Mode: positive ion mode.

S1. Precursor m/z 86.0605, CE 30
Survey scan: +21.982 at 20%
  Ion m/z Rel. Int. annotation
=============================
  57.0345         2  C3H5O+
  58.0659         4  C3H8N+
  68.0253         2
  69.0341         8  C4H5O+
  71.9524         2
  86.0605       100 precursor
-> The ion is C4H8NO+. It comes off at 22.3 min.

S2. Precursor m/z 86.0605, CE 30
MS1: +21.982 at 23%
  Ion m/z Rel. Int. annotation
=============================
  56.0506         2  C3H6N+
  57.0537         2
  58.0659         4  C3H8N+
  69.0341         5  C4H5O+
  71.0737         1
  71.9524         1
  86.0605       100 precursor
-> The ion is C4H8NO+. It comes off at 27.8 min.
Ranked candidates for C4H7NO [M+H]+: 0.06 Methacrylamide, C=C(C)C(N)=O; 0.05 crotonoamide, CC=CC(N)=O; 0.03 3-methyl-2H-oxet-2-amine, CC1=COC1N; 0.86 something else

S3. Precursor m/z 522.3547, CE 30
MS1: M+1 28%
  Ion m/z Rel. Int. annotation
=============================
  57.0708         3
  60.0817         3
  74.0970         3
  86.0970         9 C5H12N+
  88.0761         2
  95.0862         2
 102.1285         3
 104.1077        70 C5H14NO+
 156.9997         4
 172.9924         4
 184.0744       100 C5H15NO4P+
 185.0757         2
 213.0607         4
 339.2896         3
 409.2787         3
 504.3448         6 C26H51NO6P+
 522.3568         5 precursor
-> lysophosphatidylcholine; LPC 18:1; C26H52NO7P; [M+H]+. It comes off at 17.8 min.

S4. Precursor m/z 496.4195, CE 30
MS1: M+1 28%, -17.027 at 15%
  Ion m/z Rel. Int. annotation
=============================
  57.0708         5   C4H9+
  69.8813         2
  71.0860         3
  89.0603       100
 133.0863        73
 134.0893         2
 177.1129        17
 195.1221         4
 239.1490         5 C10H23O6+
 283.1729        13
-> Likely formula C26H54O7 ([M+NH4]+, ion C26H58NO7+). Likely class: Organooxygen compounds. It comes off at 18.3 min.
Ranked candidates for C26H54O7 [M+NH4]+: 0.30 3,6,9,12,15,18-Hexaoxadotriacontan-1-ol, CCCCCCCCCCCCCCOCCOCCOCCOCCOCCOCCO; 0.07 CCCCCCCCCCCCC(C)OCCOCCOCCOCCOCCOCCO (in silico); 0.63 something else

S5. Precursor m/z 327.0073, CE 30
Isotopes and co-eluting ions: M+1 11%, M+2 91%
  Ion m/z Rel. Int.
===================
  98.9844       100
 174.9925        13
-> The ion is C9H19Cl3O4P+. Likely class: Organic phosphoric acids and derivatives. It comes off at 27.7 min.
Ranked candidates for C9H18Cl3O4P [M+H]+: 0.40 Tris(1-chloro-2-propyl)phosphate, CC(CCl)OP(=O)(OC(C)CCl)OC(C)CCl; 0.11 Tris(2-chloropropyl) phosphate, CC(Cl)COP(=O)(OCC(C)Cl)OCC(C)Cl; 0.49 something else

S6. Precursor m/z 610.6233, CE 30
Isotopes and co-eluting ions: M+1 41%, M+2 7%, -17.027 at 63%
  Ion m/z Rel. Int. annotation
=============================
  74.0970        51 C4H12N+
  89.0604         5
 133.0863         3
 230.9810         2
 281.2972        33
 282.2795       100 C18H36NO+
 283.2853         7
 299.3057        54 C18H39N2O+
 300.3107         5
 309.3289        31
 310.3110        96 C20H40NO+
 311.3156         8
 327.3391        44 C20H43N2O+
 328.3409         4
 355.0646         2
 565.5669         6 C36H73N2O2+
-> The ion is C38H80N3O2+. Another ion of the same compound would help confirm this. It comes off at 18.2 min.

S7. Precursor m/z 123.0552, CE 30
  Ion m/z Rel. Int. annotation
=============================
  65.9112         1
  70.9534         1
  79.0549         1
  80.0502        10  C5H6N+
  90.9036         3
  95.0491         4
  96.0451         4 C5H6NO+
 106.0290         2 C6H4NO+
 123.0556       100 precursor
-> The ion is C6H7N2O+. Likely class: Pyridines and derivatives. It comes off at 21.4 min.

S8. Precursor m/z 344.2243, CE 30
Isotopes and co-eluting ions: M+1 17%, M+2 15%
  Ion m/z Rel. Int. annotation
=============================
  57.0708        29   C4H9+
  69.0706        27   C5H9+
  81.0706        11   C6H9+
  83.0861        20  C6H11+
  89.0602       100
  93.0374        17 C3H9OS+
  95.0862        34  C7H11+
  97.1016        18  C7H13+
 109.1024        18  C8H13+
 111.0110        30 C2H7O3S+
 117.0736        13 C6H13S+
 123.1165        17  C9H15+
 133.0861        60
 135.1174        16 C10H15+
 177.1130        13
 240.2327        51 C15H30NO+
 241.2355        14
 312.3277        13
-> The ion is C18H34NO3S+. It comes off at 18.1 min.

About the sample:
Organism: Homo sapiens
Acquired on: Agilent 6545 QTOF
Material: breast cancer cells
Strain: MDA-MB-231
Genotype: control (empty vector)
Extract: 80% methanol
Run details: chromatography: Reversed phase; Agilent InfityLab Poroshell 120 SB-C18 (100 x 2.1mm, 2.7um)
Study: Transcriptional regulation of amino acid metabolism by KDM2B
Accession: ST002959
